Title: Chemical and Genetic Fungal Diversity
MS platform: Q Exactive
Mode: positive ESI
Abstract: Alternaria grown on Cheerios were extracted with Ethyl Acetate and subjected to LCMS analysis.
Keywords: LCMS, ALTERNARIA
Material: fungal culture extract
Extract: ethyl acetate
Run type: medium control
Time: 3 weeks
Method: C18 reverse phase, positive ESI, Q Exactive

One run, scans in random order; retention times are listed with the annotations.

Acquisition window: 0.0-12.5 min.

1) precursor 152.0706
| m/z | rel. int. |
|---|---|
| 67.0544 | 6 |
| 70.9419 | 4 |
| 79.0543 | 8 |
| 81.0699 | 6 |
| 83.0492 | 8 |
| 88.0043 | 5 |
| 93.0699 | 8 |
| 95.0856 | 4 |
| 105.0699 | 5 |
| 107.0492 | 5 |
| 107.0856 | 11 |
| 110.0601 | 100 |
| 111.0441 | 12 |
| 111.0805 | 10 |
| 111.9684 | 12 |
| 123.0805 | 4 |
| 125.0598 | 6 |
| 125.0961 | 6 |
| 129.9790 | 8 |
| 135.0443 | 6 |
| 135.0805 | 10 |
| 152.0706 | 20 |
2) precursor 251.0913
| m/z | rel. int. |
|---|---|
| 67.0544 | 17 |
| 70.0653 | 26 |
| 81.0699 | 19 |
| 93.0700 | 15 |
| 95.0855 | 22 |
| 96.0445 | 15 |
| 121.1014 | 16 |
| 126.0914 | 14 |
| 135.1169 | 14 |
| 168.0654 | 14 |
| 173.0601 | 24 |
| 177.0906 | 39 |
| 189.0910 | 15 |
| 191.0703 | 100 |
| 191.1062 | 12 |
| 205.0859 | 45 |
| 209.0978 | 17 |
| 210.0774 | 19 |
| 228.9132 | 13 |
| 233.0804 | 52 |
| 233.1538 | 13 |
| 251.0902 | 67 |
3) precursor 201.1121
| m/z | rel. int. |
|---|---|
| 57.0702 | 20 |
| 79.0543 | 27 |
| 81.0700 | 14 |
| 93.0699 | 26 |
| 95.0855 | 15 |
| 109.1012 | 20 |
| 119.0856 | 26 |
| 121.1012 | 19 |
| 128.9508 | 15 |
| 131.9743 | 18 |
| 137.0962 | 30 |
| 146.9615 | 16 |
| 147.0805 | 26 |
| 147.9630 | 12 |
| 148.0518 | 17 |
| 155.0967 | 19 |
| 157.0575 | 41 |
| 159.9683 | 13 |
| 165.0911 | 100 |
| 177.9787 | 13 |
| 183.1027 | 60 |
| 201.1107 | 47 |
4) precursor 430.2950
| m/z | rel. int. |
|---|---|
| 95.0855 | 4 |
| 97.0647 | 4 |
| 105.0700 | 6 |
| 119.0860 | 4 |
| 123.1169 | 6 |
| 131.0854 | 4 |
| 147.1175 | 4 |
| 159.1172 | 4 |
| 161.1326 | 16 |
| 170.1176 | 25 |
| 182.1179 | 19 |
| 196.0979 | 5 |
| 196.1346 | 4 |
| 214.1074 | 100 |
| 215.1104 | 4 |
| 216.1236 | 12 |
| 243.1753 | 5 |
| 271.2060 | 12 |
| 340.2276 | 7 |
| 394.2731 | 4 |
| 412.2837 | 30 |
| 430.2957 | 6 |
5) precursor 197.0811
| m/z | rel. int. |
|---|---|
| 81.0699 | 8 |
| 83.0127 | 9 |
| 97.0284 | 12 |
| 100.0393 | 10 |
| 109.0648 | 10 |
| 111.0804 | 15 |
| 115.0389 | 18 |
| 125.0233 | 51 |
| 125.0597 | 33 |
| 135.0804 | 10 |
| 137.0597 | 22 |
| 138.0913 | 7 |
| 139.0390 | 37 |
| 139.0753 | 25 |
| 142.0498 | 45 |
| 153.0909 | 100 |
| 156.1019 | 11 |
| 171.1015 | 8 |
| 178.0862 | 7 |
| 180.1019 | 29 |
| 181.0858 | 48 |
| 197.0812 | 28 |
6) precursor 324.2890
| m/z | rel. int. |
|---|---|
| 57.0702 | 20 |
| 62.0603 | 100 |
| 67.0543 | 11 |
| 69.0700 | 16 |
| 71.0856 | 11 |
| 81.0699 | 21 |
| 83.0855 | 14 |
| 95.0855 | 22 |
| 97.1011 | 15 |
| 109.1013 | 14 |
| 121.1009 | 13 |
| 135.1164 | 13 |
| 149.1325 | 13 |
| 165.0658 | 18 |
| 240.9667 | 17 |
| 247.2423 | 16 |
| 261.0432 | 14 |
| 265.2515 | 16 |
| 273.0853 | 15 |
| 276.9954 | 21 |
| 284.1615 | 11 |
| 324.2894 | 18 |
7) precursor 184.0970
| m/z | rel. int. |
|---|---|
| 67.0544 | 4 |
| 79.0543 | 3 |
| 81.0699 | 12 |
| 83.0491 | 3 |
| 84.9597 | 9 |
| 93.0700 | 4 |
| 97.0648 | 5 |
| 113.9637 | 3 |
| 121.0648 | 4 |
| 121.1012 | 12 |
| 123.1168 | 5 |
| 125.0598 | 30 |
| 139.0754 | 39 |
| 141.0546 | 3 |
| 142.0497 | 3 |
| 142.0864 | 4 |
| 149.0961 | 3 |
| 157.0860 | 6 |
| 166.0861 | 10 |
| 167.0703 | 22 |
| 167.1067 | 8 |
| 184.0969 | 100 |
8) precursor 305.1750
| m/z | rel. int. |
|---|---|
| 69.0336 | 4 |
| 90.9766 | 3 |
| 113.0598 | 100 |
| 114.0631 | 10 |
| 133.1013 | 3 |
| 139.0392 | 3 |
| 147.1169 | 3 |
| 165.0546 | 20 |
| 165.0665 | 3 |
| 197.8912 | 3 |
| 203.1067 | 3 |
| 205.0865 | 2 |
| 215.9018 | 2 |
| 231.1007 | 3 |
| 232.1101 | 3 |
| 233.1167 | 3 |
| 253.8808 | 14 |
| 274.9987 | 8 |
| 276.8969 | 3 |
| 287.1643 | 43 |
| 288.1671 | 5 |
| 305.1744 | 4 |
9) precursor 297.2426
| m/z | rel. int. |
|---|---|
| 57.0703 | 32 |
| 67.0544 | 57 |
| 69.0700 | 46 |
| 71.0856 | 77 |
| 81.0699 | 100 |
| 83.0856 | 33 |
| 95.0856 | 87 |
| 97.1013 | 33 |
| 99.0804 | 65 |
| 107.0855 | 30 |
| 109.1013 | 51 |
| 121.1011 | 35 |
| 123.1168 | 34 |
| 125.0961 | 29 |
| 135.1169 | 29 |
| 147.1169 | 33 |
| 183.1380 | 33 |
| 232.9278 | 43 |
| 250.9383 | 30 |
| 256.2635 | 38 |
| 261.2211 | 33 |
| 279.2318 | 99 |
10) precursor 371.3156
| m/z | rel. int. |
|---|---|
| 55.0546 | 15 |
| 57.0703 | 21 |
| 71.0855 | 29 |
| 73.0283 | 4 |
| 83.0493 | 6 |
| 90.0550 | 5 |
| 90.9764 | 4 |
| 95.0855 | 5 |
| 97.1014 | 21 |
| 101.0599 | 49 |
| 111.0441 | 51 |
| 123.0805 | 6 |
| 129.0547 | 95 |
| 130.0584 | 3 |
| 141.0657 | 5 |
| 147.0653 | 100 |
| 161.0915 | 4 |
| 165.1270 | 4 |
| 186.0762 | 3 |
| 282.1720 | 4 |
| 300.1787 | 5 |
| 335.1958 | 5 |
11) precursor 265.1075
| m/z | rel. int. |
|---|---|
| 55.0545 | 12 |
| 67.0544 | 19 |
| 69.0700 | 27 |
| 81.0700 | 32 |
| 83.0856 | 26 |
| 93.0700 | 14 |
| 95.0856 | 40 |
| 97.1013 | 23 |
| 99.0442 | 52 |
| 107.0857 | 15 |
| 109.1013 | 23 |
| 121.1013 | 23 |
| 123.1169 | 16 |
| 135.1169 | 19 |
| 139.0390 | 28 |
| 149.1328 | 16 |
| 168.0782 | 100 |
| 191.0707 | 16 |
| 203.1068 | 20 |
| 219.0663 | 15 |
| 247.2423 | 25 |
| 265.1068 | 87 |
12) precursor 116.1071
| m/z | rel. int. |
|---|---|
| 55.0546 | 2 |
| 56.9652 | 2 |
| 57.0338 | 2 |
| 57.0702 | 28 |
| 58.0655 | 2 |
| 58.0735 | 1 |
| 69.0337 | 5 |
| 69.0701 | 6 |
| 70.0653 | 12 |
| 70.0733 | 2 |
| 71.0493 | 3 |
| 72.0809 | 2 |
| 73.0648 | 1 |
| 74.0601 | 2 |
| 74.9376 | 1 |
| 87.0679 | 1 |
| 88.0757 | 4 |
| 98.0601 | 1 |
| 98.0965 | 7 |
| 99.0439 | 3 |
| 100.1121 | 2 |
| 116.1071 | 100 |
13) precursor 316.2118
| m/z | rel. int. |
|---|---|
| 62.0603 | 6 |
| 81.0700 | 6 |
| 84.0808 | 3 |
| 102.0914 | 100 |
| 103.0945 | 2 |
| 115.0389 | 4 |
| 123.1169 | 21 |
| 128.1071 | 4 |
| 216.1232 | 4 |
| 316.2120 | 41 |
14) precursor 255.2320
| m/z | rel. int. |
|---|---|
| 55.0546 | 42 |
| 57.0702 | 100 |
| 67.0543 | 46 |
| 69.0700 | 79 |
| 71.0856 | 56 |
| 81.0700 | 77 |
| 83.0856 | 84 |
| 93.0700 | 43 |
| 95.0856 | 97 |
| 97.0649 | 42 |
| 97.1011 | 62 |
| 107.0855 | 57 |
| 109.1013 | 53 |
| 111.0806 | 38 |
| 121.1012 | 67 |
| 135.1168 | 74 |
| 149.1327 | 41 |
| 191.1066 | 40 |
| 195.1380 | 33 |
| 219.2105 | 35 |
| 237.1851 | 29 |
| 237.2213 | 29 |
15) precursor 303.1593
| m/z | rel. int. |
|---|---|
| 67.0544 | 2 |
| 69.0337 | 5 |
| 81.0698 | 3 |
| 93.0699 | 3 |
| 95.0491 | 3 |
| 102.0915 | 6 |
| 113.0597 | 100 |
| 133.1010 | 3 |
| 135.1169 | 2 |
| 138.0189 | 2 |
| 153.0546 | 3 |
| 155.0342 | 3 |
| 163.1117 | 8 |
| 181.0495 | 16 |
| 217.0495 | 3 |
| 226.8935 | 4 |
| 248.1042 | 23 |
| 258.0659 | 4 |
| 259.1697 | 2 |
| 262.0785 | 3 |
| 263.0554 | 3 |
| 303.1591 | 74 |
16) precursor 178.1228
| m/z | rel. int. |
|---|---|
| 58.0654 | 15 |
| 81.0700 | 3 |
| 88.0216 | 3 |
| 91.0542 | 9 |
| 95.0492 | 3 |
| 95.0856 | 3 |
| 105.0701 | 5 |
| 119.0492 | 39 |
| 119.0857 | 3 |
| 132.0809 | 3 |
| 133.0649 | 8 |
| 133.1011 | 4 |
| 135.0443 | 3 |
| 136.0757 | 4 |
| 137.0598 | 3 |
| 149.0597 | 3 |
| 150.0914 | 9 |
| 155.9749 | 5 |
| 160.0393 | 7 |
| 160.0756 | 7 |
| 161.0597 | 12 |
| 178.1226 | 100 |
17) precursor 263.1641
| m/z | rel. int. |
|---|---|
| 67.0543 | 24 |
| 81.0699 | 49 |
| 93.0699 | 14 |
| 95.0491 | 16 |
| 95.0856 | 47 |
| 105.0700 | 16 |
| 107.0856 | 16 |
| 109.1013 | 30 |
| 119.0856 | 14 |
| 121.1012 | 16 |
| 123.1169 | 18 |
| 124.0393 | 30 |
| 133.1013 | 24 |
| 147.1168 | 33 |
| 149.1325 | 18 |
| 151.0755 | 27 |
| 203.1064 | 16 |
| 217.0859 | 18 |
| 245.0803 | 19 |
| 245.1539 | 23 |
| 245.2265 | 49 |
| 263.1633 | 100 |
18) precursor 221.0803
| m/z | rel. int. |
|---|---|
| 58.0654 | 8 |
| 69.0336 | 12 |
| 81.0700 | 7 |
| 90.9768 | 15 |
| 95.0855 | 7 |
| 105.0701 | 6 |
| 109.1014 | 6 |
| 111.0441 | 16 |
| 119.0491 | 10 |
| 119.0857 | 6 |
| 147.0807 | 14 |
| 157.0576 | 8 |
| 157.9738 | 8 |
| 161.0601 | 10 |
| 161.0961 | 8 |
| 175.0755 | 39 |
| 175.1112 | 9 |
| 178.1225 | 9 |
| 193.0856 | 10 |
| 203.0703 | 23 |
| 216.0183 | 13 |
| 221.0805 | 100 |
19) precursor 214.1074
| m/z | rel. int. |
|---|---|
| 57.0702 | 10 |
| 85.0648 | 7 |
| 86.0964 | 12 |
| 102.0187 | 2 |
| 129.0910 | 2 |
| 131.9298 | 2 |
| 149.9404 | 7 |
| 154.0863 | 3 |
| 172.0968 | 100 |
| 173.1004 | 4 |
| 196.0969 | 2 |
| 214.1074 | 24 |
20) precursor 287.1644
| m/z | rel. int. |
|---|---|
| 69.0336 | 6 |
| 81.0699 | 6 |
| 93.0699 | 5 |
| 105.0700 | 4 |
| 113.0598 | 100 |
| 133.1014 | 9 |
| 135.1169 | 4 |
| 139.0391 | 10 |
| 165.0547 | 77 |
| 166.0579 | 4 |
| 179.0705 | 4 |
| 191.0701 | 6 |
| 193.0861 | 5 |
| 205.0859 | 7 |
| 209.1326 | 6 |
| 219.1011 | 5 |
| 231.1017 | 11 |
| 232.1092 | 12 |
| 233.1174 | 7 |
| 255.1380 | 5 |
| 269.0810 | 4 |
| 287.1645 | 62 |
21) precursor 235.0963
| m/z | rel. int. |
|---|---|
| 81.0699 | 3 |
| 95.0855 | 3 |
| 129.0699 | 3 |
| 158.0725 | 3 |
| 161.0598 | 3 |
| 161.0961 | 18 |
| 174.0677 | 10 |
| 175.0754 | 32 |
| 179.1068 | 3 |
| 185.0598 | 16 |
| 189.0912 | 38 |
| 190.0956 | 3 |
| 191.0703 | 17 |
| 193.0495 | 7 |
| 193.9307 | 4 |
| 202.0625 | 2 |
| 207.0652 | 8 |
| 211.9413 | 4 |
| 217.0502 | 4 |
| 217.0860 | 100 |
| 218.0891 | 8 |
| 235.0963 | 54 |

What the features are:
1 (152.0706): C8H10NO2+; most likely C8H9NO2 as [M+H]+. No structure assigned. RT = 1.5 min.
Assigned peaks: 67.0544 = C5H7+; 79.0543 = C6H7+; 81.0699 = C6H9+; 83.0492 = C5H7O+; 93.0699 = C7H9+; 107.0492 = C7H7O+; 110.0601 = C6H8NO+; 111.0441 = C6H7O2+; 125.0598 = C7H9O2+; 135.0443 = C8H7O2+; 152.0706 = C8H10NO2+ (precursor)
Ranked candidates for C8H9NO2 [M+H]+: 0.36 Acetaminophen, CC(=O)Nc1ccc(O)cc1; 0.14 3-Acetamidophenol, CC(=O)Nc1cccc(O)c1; 0.50 other
2 (251.0913): C13H15O5+ fits the precursor and fragments; [M+H]+ of C13H14O5. Structure not assigned. RT = 0.9 min.
Assigned peaks: 67.0544 = C5H7+; 81.0699 = C6H9+; 93.0700 = C7H9+; 95.0855 = C7H11+; 121.1014 = C9H13+; 135.1169 = C10H15+; 173.0601 = C11H9O2+; 177.0906 = C11H13O2+; 189.0910 = C12H13O2+; 191.0703 = C11H11O3+; 205.0859 = C12H13O3+; 233.0804 = C13H13O4+; 251.0902 = C13H15O5+ (precursor)
3 (201.1121): C10H17O4+; most likely C10H16O4 as [M+H]+. No structure assigned. RT = 1.5 min.
Assigned peaks: 57.0702 = C4H9+; 79.0543 = C6H7+; 81.0700 = C6H9+; 93.0699 = C7H9+; 95.0855 = C7H11+; 109.1012 = C8H13+; 119.0856 = C9H11+; 121.1012 = C9H13+; 137.0962 = C9H13O+; 147.0805 = C10H11O+; 165.0911 = C10H13O2+; 183.1027 = C10H15O3+; 201.1107 = C10H17O4+ (precursor)
4 (430.2950): [M+H]+ of C26H39NO4; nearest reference CCC(C)c1c(O)c(C(=O)C2C3C(C)CC(C)CC3C=CC2C2(C)OC2C)c(O)n1C, or a close isomer. RT = 0.9 min.
Assigned peaks: 95.0855 = C7H11+; 97.0647 = C6H9O+; 105.0700 = C8H9+; 119.0860 = C9H11+; 147.1175 = C11H15+; 159.1172 = C12H15+; 161.1326 = C12H17+; 170.1176 = C9H16NO2+; 182.1179 = C10H16NO2+; 196.0979 = C10H14NO3+; 214.1074 = C10H16NO4+; 243.1753 = C17H23O+; 340.2276 = C22H30NO2+; 394.2731 = C26H36NO2+; 412.2837 = C26H38NO3+; 430.2957 = C26H40NO4+ (precursor)
5 (197.0811): Composition C10H13O4+; not identified further. RT = 1.4 min.
Assigned peaks: 81.0699 = C6H9+; 83.0127 = C4H3O2+; 97.0284 = C5H5O2+; 109.0648 = C7H9O+; 111.0804 = C7H11O+; 115.0389 = C5H7O3+; 125.0233 = C6H5O3+; 125.0597 = C7H9O2+; 135.0804 = C9H11O+; 137.0597 = C8H9O2+; 139.0390 = C7H7O3+; 139.0753 = C8H11O2+; 153.0909 = C9H13O2+; 197.0812 = C10H13O4+ (precursor)
6 (324.2890): Lipid: NAE 18:2 (C20H37NO2, [M+H]+). RT = 0.8 min.
Assigned peaks: 57.0702 = C4H9+; 62.0603 = C2H8NO+; 67.0543 = C5H7+; 69.0700 = C5H9+; 71.0856 = C5H11+; 81.0699 = C6H9+; 83.0855 = C6H11+; 95.0855 = C7H11+; 97.1011 = C7H13+; 109.1013 = C8H13+; 121.1009 = C9H13+; 135.1164 = C10H15+; 149.1325 = C11H17+; 247.2423 = C18H31+; 324.2894 = C20H38NO2+ (precursor)
7 (184.0970): Composition C9H14NO3+; not identified further. RT = 0.8 min.
Assigned peaks: 67.0544 = C5H7+; 79.0543 = C6H7+; 81.0699 = C6H9+; 83.0491 = C5H7O+; 93.0700 = C7H9+; 97.0648 = C6H9O+; 121.0648 = C8H9O+; 125.0598 = C7H9O2+; 139.0754 = C8H11O2+; 141.0546 = C7H9O3+; 142.0497 = C6H8NO3+; 142.0864 = C7H12NO2+; 157.0860 = C8H13O3+; 166.0861 = C9H12NO2+; 167.0703 = C9H11O3+; 184.0969 = C9H14NO3+ (precursor)
8 (305.1750): Composition C18H25O4+; not identified further. RT = 1.0 min.
Assigned peaks: 113.0598 = C6H9O2+; 165.0546 = C9H9O3+; 287.1643 = C18H23O3+; 305.1744 = C18H25O4+ (precursor)
9 (297.2426): Composition C18H33O3+; not identified further. RT = 0.5 min.
Assigned peaks: 57.0703 = C4H9+; 67.0544 = C5H7+; 69.0700 = C5H9+; 71.0856 = C5H11+; 81.0699 = C6H9+; 83.0856 = C6H11+; 95.0856 = C7H11+; 97.1013 = C7H13+; 99.0804 = C6H11O+; 107.0855 = C8H11+; 109.1013 = C8H13+; 121.1011 = C9H13+; 123.1168 = C9H15+; 125.0961 = C8H13O+; 135.1169 = C10H15+; 147.1169 = C11H15+; 183.1380 = C11H19O2+; 261.2211 = C18H29O+; 279.2318 = C18H31O2+
10 (371.3156): Formula C22H42O4, ion [M+H]+. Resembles Di(2-ethylhexyl) adipate (CCCCC(CC)COC(=O)CCCCC(=O)OCC(CC)CCCC) but not peak for peak; possibly an isomer. RT = 1.8 min.
Assigned peaks: 55.0546 = C4H7+; 57.0703 = C4H9+; 71.0855 = C5H11+; 83.0493 = C5H7O+; 101.0599 = C5H9O2+; 111.0441 = C6H7O2+; 129.0547 = C6H9O3+; 147.0653 = C6H11O4+
11 (265.1075): Composition C14H17O5+; not identified further. RT = 1.2 min.
Assigned peaks: 55.0545 = C4H7+; 67.0544 = C5H7+; 69.0700 = C5H9+; 81.0700 = C6H9+; 83.0856 = C6H11+; 93.0700 = C7H9+; 95.0856 = C7H11+; 97.1013 = C7H13+; 99.0442 = C5H7O2+; 107.0857 = C8H11+; 109.1013 = C8H13+; 121.1013 = C9H13+; 135.1169 = C10H15+; 139.0390 = C7H7O3+; 149.1328 = C11H17+; 168.0782 = C9H12O3+•; 191.0707 = C11H11O3+; 203.1068 = C13H15O2+; 219.0663 = C12H11O4+; 265.1068 = C14H17O5+ (precursor)
12 (116.1071): Composition C6H14NO+; not identified further. RT = 1.3 min.
Assigned peaks: 55.0546 = C4H7+; 57.0338 = C3H5O+; 57.0702 = C4H9+; 58.0655 = C3H8N+; 69.0701 = C5H9+; 70.0653 = C4H8N+; 71.0493 = C4H7O+; 72.0809 = C4H10N+; 73.0648 = C4H9O+; 74.0601 = C3H8NO+; 88.0757 = C4H10NO+; 98.0965 = C6H12N+; 116.1071 = C6H14NO+ (precursor)
13 (316.2118): C16H30NO5+; most likely C16H29NO5 as [M+H]+. No structure assigned. RT = 2.1 min.
Assigned peaks: 62.0603 = C2H8NO+; 81.0700 = C6H9+; 102.0914 = C5H12NO+; 115.0389 = C5H7O3+; 123.1169 = C9H15+; 216.1232 = C10H18NO4+; 316.2120 = C16H30NO5+ (precursor)
Ranked candidates for C16H29NO5 [M+H]+: 0.11 COC(=O)CCC(=O)OCCN1C(C)(C)CC(O)CC1(C)C; 0.03 CC1(C)CC(OC(=O)CCCC(=O)O)CC(C)(C)N1CCO (in silico); 0.03 COC(=O)CCC(=O)OC1CC(C)(C)N(CCO)C(C)(C)C1 (in silico); 0.83 other
14 (255.2320): Composition C16H31O2+; not identified further. RT = 0.9 min.
Assigned peaks: 55.0546 = C4H7+; 57.0702 = C4H9+; 67.0543 = C5H7+; 69.0700 = C5H9+; 71.0856 = C5H11+; 81.0700 = C6H9+; 83.0856 = C6H11+; 93.0700 = C7H9+; 95.0856 = C7H11+; 97.0649 = C6H9O+; 97.1011 = C7H13+; 107.0855 = C8H11+; 109.1013 = C8H13+; 111.0806 = C7H11O+; 121.1012 = C9H13+; 135.1168 = C10H15+; 219.2105 = C16H27+; 237.2213 = C16H29O+
15 (303.1593): Composition C18H23O4+; not identified further. RT = 0.5 min.
Assigned peaks: 69.0337 = C4H5O+; 113.0597 = C6H9O2+; 163.1117 = C11H15O+; 181.0495 = C9H9O4+; 248.1042 = C14H16O4+•; 303.1591 = C18H23O4+ (precursor)
16 (178.1228): Composition C11H16NO+; not identified further. RT = 0.8 min.
Assigned peaks: 58.0654 = C3H8N+; 81.0700 = C6H9+; 91.0542 = C7H7+; 95.0492 = C6H7O+; 95.0856 = C7H11+; 105.0701 = C8H9+; 119.0492 = C8H7O+; 119.0857 = C9H11+; 132.0809 = C9H10N+; 133.0649 = C9H9O+; 133.1011 = C10H13+; 136.0757 = C8H10NO+; 150.0914 = C9H12NO+; 178.1226 = C11H16NO+ (precursor)
Ranked candidates for C11H16NO [M]+: 0.25 (2-formylphenyl)methyl-trimethylazanium, C[N+](C)(C)Cc1ccccc1C=O; 0.04 trimethyl(phenacyl)azanium, C[N+](C)(C)CC(=O)c1ccccc1; 0.03 (3-formylphenyl)methyl-trimethylazanium, C[N+](C)(C)Cc1cccc(C=O)c1; 0.68 other
17 (263.1641): Composition C16H23O3+; not identified further. RT = 0.5 min.
Assigned peaks: 67.0543 = C5H7+; 81.0699 = C6H9+; 93.0699 = C7H9+; 95.0491 = C6H7O+; 95.0856 = C7H11+; 105.0700 = C8H9+; 107.0856 = C8H11+; 109.1013 = C8H13+; 119.0856 = C9H11+; 121.1012 = C9H13+; 123.1169 = C9H15+; 133.1013 = C10H13+; 147.1168 = C11H15+; 149.1325 = C11H17+; 151.0755 = C9H11O2+; 203.1064 = C13H15O2+; 245.1539 = C16H21O2+; 263.1633 = C16H23O3+ (precursor)
Ranked candidates for C16H24O4 [M+H-H2O]+: 0.28 CC1CCCC=CC2CC(O)CC2C(O)C=CC(=O)O1; 0.72 other
18 (221.0803): Composition C12H13O4+; not identified further. RT = 0.6 min.
Assigned peaks: 69.0336 = C4H5O+; 81.0700 = C6H9+; 105.0701 = C8H9+; 111.0441 = C6H7O2+; 119.0491 = C8H7O+; 119.0857 = C9H11+; 147.0807 = C10H11O+; 161.0601 = C10H9O2+; 175.0755 = C11H11O2+; 193.0856 = C11H13O3+; 203.0703 = C12H11O3+; 221.0805 = C12H13O4+ (precursor)
19 (214.1074): Composition C10H16NO4+; not identified further. RT = 0.9 min.
Assigned peaks: 57.0702 = C4H9+; 85.0648 = C5H9O+; 86.0964 = C5H12N+; 172.0968 = C8H14NO3+; 214.1074 = C10H16NO4+ (precursor)
20 (287.1644): Composition C18H23O3+; not identified further. RT = 0.7 min.
Assigned peaks: 69.0336 = C4H5O+; 81.0699 = C6H9+; 93.0699 = C7H9+; 105.0700 = C8H9+; 113.0598 = C6H9O2+; 133.1014 = C10H13+; 135.1169 = C10H15+; 139.0391 = C7H7O3+; 165.0547 = C9H9O3+; 179.0705 = C10H11O3+; 191.0701 = C11H11O3+; 193.0861 = C11H13O3+; 205.0859 = C12H13O3+; 209.1326 = C16H17+; 219.1011 = C13H15O3+; 231.1017 = C14H15O3+; 232.1092 = C14H16O3+•; 233.1174 = C14H17O3+; 255.1380 = C17H19O2+; 287.1645 = C18H23O3+ (precursor)
21 (235.0963): C13H15O4+; most likely C13H14O4 as [M+H]+. No structure assigned. RT = 0.6 min.
Assigned peaks: 161.0961 = C11H13O+; 174.0677 = C11H10O2+•; 175.0754 = C11H11O2+; 185.0598 = C12H9O2+; 189.0912 = C12H13O2+; 191.0703 = C11H11O3+; 193.0495 = C10H9O4+; 207.0652 = C11H11O4+; 217.0860 = C13H13O3+; 235.0963 = C13H15O4+ (precursor)
